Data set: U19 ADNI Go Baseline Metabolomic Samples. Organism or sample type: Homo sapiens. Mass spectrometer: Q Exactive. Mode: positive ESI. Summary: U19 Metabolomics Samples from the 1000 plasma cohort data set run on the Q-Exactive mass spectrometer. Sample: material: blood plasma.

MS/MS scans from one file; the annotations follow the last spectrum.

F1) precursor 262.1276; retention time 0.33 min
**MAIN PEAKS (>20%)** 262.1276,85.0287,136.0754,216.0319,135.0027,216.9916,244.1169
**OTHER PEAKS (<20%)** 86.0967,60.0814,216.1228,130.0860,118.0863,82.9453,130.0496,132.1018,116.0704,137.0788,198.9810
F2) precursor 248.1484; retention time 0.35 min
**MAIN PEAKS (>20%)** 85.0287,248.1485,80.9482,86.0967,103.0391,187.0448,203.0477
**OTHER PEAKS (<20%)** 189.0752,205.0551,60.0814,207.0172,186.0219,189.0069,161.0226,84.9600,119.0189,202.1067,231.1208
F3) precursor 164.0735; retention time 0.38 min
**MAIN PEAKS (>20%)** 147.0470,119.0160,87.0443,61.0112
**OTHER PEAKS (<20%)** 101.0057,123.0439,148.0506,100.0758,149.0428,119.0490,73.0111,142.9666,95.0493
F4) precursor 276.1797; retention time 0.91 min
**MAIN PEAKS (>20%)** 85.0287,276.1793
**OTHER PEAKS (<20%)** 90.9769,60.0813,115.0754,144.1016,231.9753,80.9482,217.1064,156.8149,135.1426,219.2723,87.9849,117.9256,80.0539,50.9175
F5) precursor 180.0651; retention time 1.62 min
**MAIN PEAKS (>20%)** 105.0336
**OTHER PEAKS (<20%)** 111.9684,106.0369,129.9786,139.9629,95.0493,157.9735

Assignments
F1 (262.1276): Composition C11H20NO6+; not identified further.
Fragment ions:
  60.0814 C3H10N+
  85.0287 C4H5O2+
  86.0967 C5H12N+
  116.0704 C5H10NO2+
  118.0863 C5H12NO2+
  130.0496 C5H8NO3+
  130.0860 C6H12NO2+
  132.1018 C6H14NO2+
  136.0754 C8H10NO+
  216.1228 C10H18NO4+ (loss of CH2O2)
  244.1169 C11H18NO5+ (loss of H2O)
  262.1276 precursor
F2 (248.1484): Level 3: CAR 4:0;O | C11H21NO5 | [M+H]+.
Fragment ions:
  60.0814 C3H10N+
  85.0287 C4H5O2+
  86.0967 C5H12N+
  103.0391 C4H7O3+
  189.0752 C8H13O5+ (loss of C3H9N)
  202.1067 C9H16NO4+ (loss of C2H6O)
  248.1485 precursor
F3 (164.0735): Composition C6H14NO2S+; not identified further. Likely class: Carboxylic acids and derivatives.
Fragment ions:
  61.0112 C2H5S+
  87.0443 C4H7O2+ (loss of C2H7NS)
  100.0758 C5H10NO+ (loss of CH4OS)
  101.0057 C4H5OS+ (loss of C2H9NO)
  119.0160 C4H7O2S+ (loss of C2H7N)
  147.0470 C6H11O2S+ (loss of NH3)
F4 (276.1797): Level 3: CAR 6:0;O | C13H25NO5 | [M+H]+.
Fragment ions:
  60.0813 C3H10N+
  85.0287 C4H5O2+
  115.0754 C6H11O2+
  144.1016 C7H14NO2+
  217.1064 C10H17O5+ (loss of C3H9N)
  276.1793 precursor
F5 (180.0651): Composition C9H10NO3+; not identified further. Likely class: Benzene and substituted derivatives.
Fragment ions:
  105.0336 C7H5O+ (loss of C2H5NO2)
